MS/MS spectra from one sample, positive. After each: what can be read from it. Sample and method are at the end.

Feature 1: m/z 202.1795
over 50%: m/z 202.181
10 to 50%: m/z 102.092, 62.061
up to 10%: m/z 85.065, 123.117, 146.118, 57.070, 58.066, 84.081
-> Peaks explained: 102.092 C5H12NO+, 85.065 C5H9O+, 62.061 C2H8NO+. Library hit: 4-Hydroxy-1-(2-hydroxyethyl)-2,2,6,6-tetramethylpiperidine; C11H23NO2; [M+H]+; CC1(C)CC(O)CC(C)(C)N1CCO. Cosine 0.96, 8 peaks.

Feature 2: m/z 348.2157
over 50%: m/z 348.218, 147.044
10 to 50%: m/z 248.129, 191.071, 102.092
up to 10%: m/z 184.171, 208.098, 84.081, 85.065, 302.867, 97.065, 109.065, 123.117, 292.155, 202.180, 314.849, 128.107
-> Ion C20H30NO4+, likely [M+H]+ of C20H29NO4; structure open. Confidence 0.99.
Chance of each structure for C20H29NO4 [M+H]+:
- CC1(C)CC(O)CC(C)(C)N1CCOC(=O)C=Cc1ccc(O)cc1 (in silico) 0.21
- not listed 0.79

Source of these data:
Instrument: Q Exactive
Material: chemical standard
Run type: standard
Method: Q Exactive, positive mode
Dataset: MSMS-Chooser Methods - Q Exactive
Keywords: metabolomics, MSMS-Chooser, Chemical Standards
